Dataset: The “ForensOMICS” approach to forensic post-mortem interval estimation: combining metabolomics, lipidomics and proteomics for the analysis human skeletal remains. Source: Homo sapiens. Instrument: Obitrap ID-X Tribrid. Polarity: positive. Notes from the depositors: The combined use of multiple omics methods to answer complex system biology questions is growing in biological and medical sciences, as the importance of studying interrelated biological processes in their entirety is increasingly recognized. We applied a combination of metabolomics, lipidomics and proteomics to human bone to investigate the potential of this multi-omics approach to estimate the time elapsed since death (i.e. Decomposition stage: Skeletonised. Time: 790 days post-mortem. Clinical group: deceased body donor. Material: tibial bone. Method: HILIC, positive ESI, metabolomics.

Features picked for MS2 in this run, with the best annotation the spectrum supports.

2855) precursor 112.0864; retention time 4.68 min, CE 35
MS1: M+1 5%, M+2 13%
# intense, over 30%
112.0864 [precursor],95.0599 [C5H7N2+ (NH3 lost)],70.0648 [C4H8N+ (CH2N2 lost)]
# moderate, 10 to 30%
96.0439
# faint, up to 10%
78.0334,68.0491 [C4H6N+ (CH4N2 lost)]
Interpretation: Ion formula C5H10N3+; adduct and structure open.

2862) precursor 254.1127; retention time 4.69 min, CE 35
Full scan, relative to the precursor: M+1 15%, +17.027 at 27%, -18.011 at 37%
# intense, over 30%
70.0648 [C4H8N+]
# moderate, 10 to 30%
183.0759 [C8H11N2O3+ (C3H5NO lost)]
# faint, up to 10%
203.1204,143.0049,131.9124,110.9132,98.0599 [C5H8NO+],71.0771
Interpretation: Ion formula C11H16N3O4+; adduct and structure open. Class: Carboxylic acids and derivatives.

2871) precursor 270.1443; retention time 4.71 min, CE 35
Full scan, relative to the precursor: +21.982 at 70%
# intense, over 30%
183.0757 [C8H11N2O3+ (C4H9NO lost)],70.0648 [C4H8N+]
# faint, up to 10%
258.0022,155.0807 [C7H11N2O2+],99.0631,92.1110,86.0593 [C4H8NO+],81.0765
Interpretation: C12H20N3O4+; most likely C12H19N3O4 as [M+H]+. No structure assigned. Class: Carboxylic acids and derivatives.

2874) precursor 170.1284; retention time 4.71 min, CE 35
# intense, over 30%
170.1282 [precursor],70.0648 [C4H8N+]
# moderate, 10 to 30%
124.0864 [C6H10N3+ (C2H6O lost)],111.0799 [C7H11O+ (CH5N3 lost)]
# faint, up to 10%
152.1176 [C8H14N3+ (H2O lost)],152.0810,131.8871,126.0655 [C5H8N3O+ (C3H8 lost)],93.0568 [C6H7N+•],90.0455,83.0585,64.9250
Interpretation: Ion formula C8H16N3O+; adduct and structure open.

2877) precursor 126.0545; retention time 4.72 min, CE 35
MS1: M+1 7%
# intense, over 30%
126.0544 [precursor]
# faint, up to 10%
109.0278 [C6H5O2+ (NH3 lost)],108.0439 [C6H6NO+ (H2O lost)],98.0596 [C5H8NO+ (CO lost)],81.0331 [C5H5O+ (CH3NO lost)],80.0491 [C5H6N+ (CH2O2 lost)],71.0124 [C3H3O2+ (C3H5N lost)],70.0648 [C4H8N+ (C2O2 lost)],68.9968 [C3HO2+ (C3H7N lost)],56.0491 [C3H6N+ (C3H2O2 lost)],55.0540 [C4H7+ (C2HNO2 lost)],55.0176 [C3H3O+ (C3H5NO lost)],54.0335 [C3H4N+ (C3H4O2 lost)],53.0383 [C4H5+ (C2H3NO2 lost)]
Interpretation: Ion formula C6H8NO2+; adduct and structure open.

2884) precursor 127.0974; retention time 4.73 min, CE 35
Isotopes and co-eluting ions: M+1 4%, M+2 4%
# intense, over 30%
127.0973 [precursor],110.0707 [C5H8N3+ (NH3 lost)],85.0756 [C4H9N2+ (CH2N2 lost)],68.0491 [C4H6N+ (CH5N3 lost)]
Interpretation: Ion formula C5H11N4+; adduct and structure open. Class: Organonitrogen compounds.

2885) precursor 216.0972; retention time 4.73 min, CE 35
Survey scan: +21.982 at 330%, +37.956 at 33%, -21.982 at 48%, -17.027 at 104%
# intense, over 30%
171.0757 [C7H11N2O3+ (CH3NO lost)],127.0860 [C6H11N2O+ (C2H3NO3 lost)],98.0595 [C5H8NO+]
# moderate, 10 to 30%
118.0855 [C5H12NO2+ (C3H2N2O2 lost)],110.0595 [C6H8NO+],99.0911 [C5H11N2+],75.0550 [C2H7N2O+],70.0648 [C4H8N+],56.0492 [C3H6N+],55.0175 [C3H3O+]
# faint, up to 10%
196.1709,129.0062,88.1015,86.0592 [C4H8NO+]
Interpretation: C8H14N3O4+; most likely C8H13N3O4 as [M+H]+. No structure assigned.

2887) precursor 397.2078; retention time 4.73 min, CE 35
# intense, over 30%
330.6983,225.1234,197.1276 [C10H17N2O2+],173.0913 [C7H13N2O3+],127.0973 [C5H11N4+],126.0545 [C6H8NO2+],116.0701 [C5H10NO2+],98.0595 [C5H8NO+],70.0648 [C4H8N+]
# moderate, 10 to 30%
340.6557,302.3210,285.2776,252.2733,71.0723
Interpretation: C18H29N4O6+; most likely C18H28N4O6 as [M+H]+. No structure assigned. Class: Polypeptides.
Possible structures for C18H28N4O6 [M+H]+ (probability): CC(C)C(NC(=O)C1CCCN1C=O)C(=O)NCC(=O)N1CCCC1C(=O)O (in silico): 0.20; something else: 0.80

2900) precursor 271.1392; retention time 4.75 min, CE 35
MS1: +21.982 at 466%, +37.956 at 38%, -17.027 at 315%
# intense, over 30%
183.0757 [C8H11N2O3+ (C3H8N2O lost)],70.0648 [C4H8N+]
# moderate, 10 to 30%
155.0808 [C7H11N2O2+]
# faint, up to 10%
226.1180 [C10H16N3O3+ (CH3NO lost)]
Interpretation: C11H19N4O4+; most likely C11H18N4O4 as [M+H]+. No structure assigned. Class: Carboxylic acids and derivatives.
Possible structures for C11H18N4O4 [M+H]+ (probability): CC(NC(=O)C1CCCN1C(=O)CNC=O)C(N)=O (in silico): 0.11; CC(NC(=O)CNC(=O)C1CCCN1C=O)C(N)=O (in silico): 0.08; something else: 0.81

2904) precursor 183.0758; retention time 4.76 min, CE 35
# intense, over 30%
70.0648 [C4H8N+]
# moderate, 10 to 30%
113.9632
# faint, up to 10%
170.9689,120.1072
Interpretation: C8H11N2O3+; most likely C8H10N2O3 as [M+H]+. No structure assigned.

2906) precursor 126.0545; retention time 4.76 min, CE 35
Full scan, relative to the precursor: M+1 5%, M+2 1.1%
# intense, over 30%
126.0544 [precursor]
# faint, up to 10%
109.0279 [C6H5O2+ (NH3 lost)],108.0439 [C6H6NO+ (H2O lost)],98.0596 [C5H8NO+ (CO lost)],81.0331 [C5H5O+ (CH3NO lost)],80.0491 [C5H6N+ (CH2O2 lost)],71.0124 [C3H3O2+ (C3H5N lost)],70.0647 [C4H8N+ (C2O2 lost)],68.9967 [C3HO2+ (C3H7N lost)],57.0333 [C3H5O+ (C3H3NO lost)],56.0492 [C3H6N+ (C3H2O2 lost)],55.0539 [C4H7+ (C2HNO2 lost)],54.0335 [C3H4N+ (C3H4O2 lost)],53.0383 [C4H5+ (C2H3NO2 lost)]
Interpretation: Ion formula C6H8NO2+; adduct and structure open.

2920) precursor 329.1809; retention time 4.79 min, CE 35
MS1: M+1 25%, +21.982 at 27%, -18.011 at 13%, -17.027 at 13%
# intense, over 30%
197.1277 [C10H17N2O2+],105.0654 [C3H9N2O2+],98.9837,86.0960 [C5H12N+],60.0440 [C2H6NO+],59.0600 [C2H7N2+]
# moderate, 10 to 30%
312.1548 [C14H22N3O5+ (NH3 lost)],268.2625,225.1224 [C11H17N2O3+],84.0440 [C4H6NO+]
# faint, up to 10%
141.0653 [C6H9N2O2+],87.0550 [C3H7N2O+],84.0869,70.0647 [C4H8N+]
Interpretation: C14H25N4O5+; most likely C14H24N4O5 as [M+H]+. No structure assigned.
Possible structures for C14H24N4O5 [M+H]+ (probability): CC(C)CC(NC(=O)C1CCC(=O)N1)C(=O)NC(CO)C(N)=O (in silico): 0.15; something else: 0.85

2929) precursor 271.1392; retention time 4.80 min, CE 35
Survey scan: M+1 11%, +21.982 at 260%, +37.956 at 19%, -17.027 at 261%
# intense, over 30%
183.0757 [C8H11N2O3+ (C3H8N2O lost)],70.0647 [C4H8N+]
# moderate, 10 to 30%
155.0809 [C7H11N2O2+]
# faint, up to 10%
98.0594
Interpretation: C11H19N4O4+; most likely C11H18N4O4 as [M+H]+. No structure assigned. Class: Carboxylic acids and derivatives.
Possible structures for C11H18N4O4 [M+H]+ (probability): CC(NC(=O)C1CCCN1C(=O)CNC=O)C(N)=O (in silico): 0.11; CC(NC(=O)CNC(=O)C1CCCN1C=O)C(N)=O (in silico): 0.08; something else: 0.81

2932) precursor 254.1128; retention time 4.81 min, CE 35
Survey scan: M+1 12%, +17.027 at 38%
# intense, over 30%
70.0648 [C4H8N+]
# moderate, 10 to 30%
183.0757 [C8H11N2O3+ (C3H5NO lost)]
# faint, up to 10%
155.0809 [C7H11N2O2+ (C4H5NO2 lost)]
Interpretation: Ion formula C11H16N3O4+; adduct and structure open. Class: Carboxylic acids and derivatives.

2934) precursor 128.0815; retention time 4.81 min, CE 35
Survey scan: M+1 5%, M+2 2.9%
# intense, over 30%
128.0812 [precursor],86.0596 [C4H8NO+ (CH2N2 lost)]
# moderate, 10 to 30%
111.0547 [C5H7N2O+ (NH3 lost)],69.0331 [C4H5O+ (CH5N3 lost)]
# faint, up to 10%
83.0599 [C4H7N2+ (CH3NO lost)],56.0492
Interpretation: Ion formula C5H10N3O+; adduct and structure open.
Possible structures (probability): 4-guanidinobutanoic acid, NC(N)=NCCCC(=O)O as [M+H-H2O]+: 0.07; NC1=NCCCC(=O)N1 as [M+H]+ (in silico): 0.04; something else: 0.89

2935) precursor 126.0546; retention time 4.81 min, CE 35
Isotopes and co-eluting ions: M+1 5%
# intense, over 30%
126.0544 [precursor]
# faint, up to 10%
115.9360,109.0280 [C6H5O2+ (NH3 lost)],108.0439 [C6H6NO+ (H2O lost)],84.0438 [C4H6NO+ (C2H2O lost)],81.0331 [C5H5O+ (CH3NO lost)],80.0491 [C5H6N+ (CH2O2 lost)],71.0124 [C3H3O2+ (C3H5N lost)],70.0647 [C4H8N+ (C2O2 lost)],68.9968 [C3HO2+ (C3H7N lost)],56.0492 [C3H6N+ (C3H2O2 lost)],55.0539 [C4H7+ (C2HNO2 lost)],54.0335 [C3H4N+ (C3H4O2 lost)],53.0383 [C4H5+ (C2H3NO2 lost)]
Interpretation: Ion formula C6H8NO2+; adduct and structure open.

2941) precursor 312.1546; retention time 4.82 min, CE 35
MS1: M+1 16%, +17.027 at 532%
# intense, over 30%
197.1275 [C10H17N2O2+],86.0960 [C5H12N+],84.0440 [C4H6NO+],60.0441 [C2H6NO+]
# moderate, 10 to 30%
225.1229 [C11H17N2O3+ (C3H5NO2 lost)],204.1105,161.9469,159.2016,155.0460,113.1022
Interpretation: Ion formula C14H22N3O5+; adduct and structure open.

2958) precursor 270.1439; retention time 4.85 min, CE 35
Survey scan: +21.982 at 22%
# intense, over 30%
183.0757 [C8H11N2O3+ (C4H9NO lost)],70.0647 [C4H8N+]
# faint, up to 10%
237.9349,228.1740,194.9695,169.0966 [C8H13N2O2+],155.0811 [C7H11N2O2+],89.0818
Interpretation: C12H20N3O4+; most likely C12H19N3O4 as [M+H]+. No structure assigned. Class: Carboxylic acids and derivatives.

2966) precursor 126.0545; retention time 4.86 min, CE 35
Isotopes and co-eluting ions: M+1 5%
# intense, over 30%
126.0544 [precursor]
# faint, up to 10%
109.0278 [C6H5O2+ (NH3 lost)],108.0439 [C6H6NO+ (H2O lost)],98.0595 [C5H8NO+ (CO lost)],84.9593,81.0331 [C5H5O+ (CH3NO lost)],80.0491 [C5H6N+ (CH2O2 lost)],71.0124 [C3H3O2+ (C3H5N lost)],70.0648 [C4H8N+ (C2O2 lost)],56.0492 [C3H6N+ (C3H2O2 lost)],55.0540 [C4H7+ (C2HNO2 lost)],55.0175 [C3H3O+ (C3H5NO lost)],54.0335 [C3H4N+ (C3H4O2 lost)],53.0383 [C4H5+ (C2H3NO2 lost)]
Interpretation: Ion formula C6H8NO2+; adduct and structure open.

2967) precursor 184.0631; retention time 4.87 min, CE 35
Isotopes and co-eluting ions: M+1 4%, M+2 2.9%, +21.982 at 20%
# intense, over 30%
104.1065 [C5H14NO+ (SO3 lost)]
# moderate, 10 to 30%
184.0631 [precursor],60.0804 [C3H10N+]
# faint, up to 10%
86.0960
Interpretation: Ion formula C5H14NO4S+; adduct and structure open. Class: Organic sulfuric acids and derivatives.

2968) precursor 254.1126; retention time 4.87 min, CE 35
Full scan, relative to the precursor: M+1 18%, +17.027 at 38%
# intense, over 30%
70.0647 [C4H8N+]
# moderate, 10 to 30%
183.0757 [C8H11N2O3+ (C3H5NO lost)]
# faint, up to 10%
237.9213,155.0813 [C7H11N2O2+ (C4H5NO2 lost)],97.0692,87.0435 [C4H7O2+],68.8808
Interpretation: Ion formula C11H16N3O4+; adduct and structure open. Class: Carboxylic acids and derivatives.

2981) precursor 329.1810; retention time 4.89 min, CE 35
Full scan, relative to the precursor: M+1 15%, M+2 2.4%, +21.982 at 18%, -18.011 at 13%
# intense, over 30%
197.1278 [C10H17N2O2+],105.0654 [C3H9N2O2+],98.9837,86.0960 [C5H12N+],60.0441 [C2H6NO+]
# moderate, 10 to 30%
225.1226 [C11H17N2O3+],131.0809 [C5H11N2O2+],84.0440 [C4H6NO+]
# faint, up to 10%
312.1545 [C14H22N3O5+ (NH3 lost)],311.1703 [C14H23N4O4+ (H2O lost)],129.0652 [C5H9N2O2+],87.0549 [C3H7N2O+],86.0596 [C4H8NO+],59.0601 [C2H7N2+]
Interpretation: C14H25N4O5+; most likely C14H24N4O5 as [M+H]+. No structure assigned.
Possible structures for C14H24N4O5 [M+H]+ (probability): CC(C)CC(NC(=O)C1CCC(=O)N1)C(=O)NC(CO)C(N)=O (in silico): 0.15; something else: 0.85

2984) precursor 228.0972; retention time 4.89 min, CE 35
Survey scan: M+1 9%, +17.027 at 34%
# intense, over 30%
196.2027,157.0601 [C6H9N2O3+ (C3H5NO lost)],72.0440 [C3H6NO+]
Interpretation: Ion formula C9H14N3O4+; adduct and structure open.

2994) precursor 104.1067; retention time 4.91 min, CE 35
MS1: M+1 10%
# intense, over 30%
104.1065 [precursor],60.0805 [C3H10N+ (C2H4O lost)]
# moderate, 10 to 30%
58.0648 [C3H8N+ (C2H6O lost)]
# faint, up to 10%
91.8691,87.0627,85.1003,71.9753
Interpretation: Ion formula C5H14NO+; adduct and structure open. Class: Organonitrogen compounds. Possibly formed in the source.

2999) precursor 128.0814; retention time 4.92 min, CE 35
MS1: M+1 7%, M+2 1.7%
# intense, over 30%
128.0813 [precursor],86.0596 [C4H8NO+ (CH2N2 lost)]
# moderate, 10 to 30%
111.0547 [C5H7N2O+ (NH3 lost)],69.0331 [C4H5O+ (CH5N3 lost)]
# faint, up to 10%
83.0600
Interpretation: Ion formula C5H10N3O+; adduct and structure open.

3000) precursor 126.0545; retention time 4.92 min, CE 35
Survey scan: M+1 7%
# intense, over 30%
126.0544 [precursor]
# moderate, 10 to 30%
53.0383 [C4H5+ (C2H3NO2 lost)]
# faint, up to 10%
109.0281 [C6H5O2+ (NH3 lost)],108.0439 [C6H6NO+ (H2O lost)],98.0595 [C5H8NO+ (CO lost)],84.9592,81.0331 [C5H5O+ (CH3NO lost)],80.0491 [C5H6N+ (CH2O2 lost)],71.0124 [C3H3O2+ (C3H5N lost)],70.0647 [C4H8N+ (C2O2 lost)],68.9968 [C3HO2+ (C3H7N lost)],56.0492 [C3H6N+ (C3H2O2 lost)],55.0539 [C4H7+ (C2HNO2 lost)],54.0335 [C3H4N+ (C3H4O2 lost)]
Interpretation: Ion formula C6H8NO2+; adduct and structure open.

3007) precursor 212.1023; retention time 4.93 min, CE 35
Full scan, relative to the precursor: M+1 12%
# intense, over 30%
212.1022 [precursor],98.0595 [C5H8NO+],70.0647 [C4H8N+]
# moderate, 10 to 30%
197.1317
# faint, up to 10%
115.0499 [C4H7N2O2+ (C5H7NO lost)],103.1157,84.0443 [C4H6NO+],82.0343
Interpretation: Ion formula C9H14N3O3+; adduct and structure open.

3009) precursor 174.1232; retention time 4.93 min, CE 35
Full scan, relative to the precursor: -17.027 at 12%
# intense, over 30%
174.1231 [precursor],87.0436 [C4H7O2+ (C3H9N3 lost)],71.0600 [C3H7N2+],57.0444 [C2H5N2+]
# moderate, 10 to 30%
104.0699 [C4H10NO2+ (C3H6N2 lost)],69.0330 [C4H5O+]
# faint, up to 10%
125.0700 [C6H9N2O+ (CH7NO lost)],110.9842,85.9636,61.9930,57.0828,57.0259
Interpretation: C7H16N3O2+; most likely C7H15N3O2 as [M+H]+. No structure assigned. Class: Carboxylic acids and derivatives.
Possible structures for C7H15N3O2 [M+H]+ (probability): CN=C(NC)NCCCC(=O)O (in silico): 0.21; something else: 0.79

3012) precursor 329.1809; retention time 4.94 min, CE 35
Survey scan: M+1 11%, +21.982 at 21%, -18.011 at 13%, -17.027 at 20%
# intense, over 30%
131.0809 [C5H11N2O2+],105.0653 [C3H9N2O2+],98.9836,86.0960 [C5H12N+],86.0596 [C4H8NO+],60.0440 [C2H6NO+]
# moderate, 10 to 30%
312.1547 [C14H22N3O5+ (NH3 lost)],197.1276 [C10H17N2O2+],84.0439 [C4H6NO+],70.0648 [C4H8N+]
# faint, up to 10%
311.1706 [C14H23N4O4+ (H2O lost)],249.0283,225.1225 [C11H17N2O3+],87.0548 [C3H7N2O+]
Interpretation: C14H25N4O5+; most likely C14H24N4O5 as [M+H]+. No structure assigned.

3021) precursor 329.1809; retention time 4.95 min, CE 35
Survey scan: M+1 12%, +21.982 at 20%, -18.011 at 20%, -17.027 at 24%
# intense, over 30%
142.0492 [C6H8NO3+],114.0544 [C5H8NO2+],86.0960 [C5H12N+],86.0596 [C4H8NO+],72.0804 [C4H10N+]
# moderate, 10 to 30%
312.1541 [C14H22N3O5+ (NH3 lost)],199.0707 [C8H11N2O4+],132.1012 [C6H14NO2+],132.0843,131.0808 [C5H11N2O2+],105.0653 [C3H9N2O2+],98.9839,84.0440 [C4H6NO+],60.0441 [C2H6NO+]
Interpretation: C14H25N4O5+; most likely C14H24N4O5 as [M+H]+. No structure assigned.

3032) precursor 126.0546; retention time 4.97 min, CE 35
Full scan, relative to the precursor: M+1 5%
# intense, over 30%
86.0596
# moderate, 10 to 30%
111.0548,69.0332 [C4H5O+ (C2H3NO lost)]
# faint, up to 10%
56.0492
Interpretation: Ion formula C6H8NO2+; adduct and structure open.
Possible structures for C6H7NO2 [M+H]+ (probability): 1-(2-oxoethenyl)pyrrolidin-2-one, O=C=CN1CCCC1=O: 0.11; something else: 0.89

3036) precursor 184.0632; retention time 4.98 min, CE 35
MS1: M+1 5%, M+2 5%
# intense, over 30%
104.1065 [C5H14NO+ (SO3 lost)]
# moderate, 10 to 30%
60.0804 [C3H10N+]
# faint, up to 10%
86.0960 [C5H12N+ (H2O4S lost)]
Interpretation: Ion formula C5H14NO4S+; adduct and structure open. Class: Organic sulfuric acids and derivatives.

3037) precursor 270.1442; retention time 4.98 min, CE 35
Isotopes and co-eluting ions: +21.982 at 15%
# intense, over 30%
70.0648 [C4H8N+]
# moderate, 10 to 30%
183.0755 [C8H11N2O3+ (C4H9NO lost)]
# faint, up to 10%
257.1991,242.1490 [C11H20N3O3+ (CO lost)],185.1274 [C9H17N2O2+ (C3H3NO2 lost)],155.0808 [C7H11N2O2+],141.1275 [C9H17O+],127.0860 [C6H11N2O+],98.0596 [C5H8NO+],88.0752 [C4H10NO+],84.0355,74.9306
Interpretation: C12H20N3O4+; most likely C12H19N3O4 as [M+H]+. No structure assigned. Class: Carboxylic acids and derivatives.
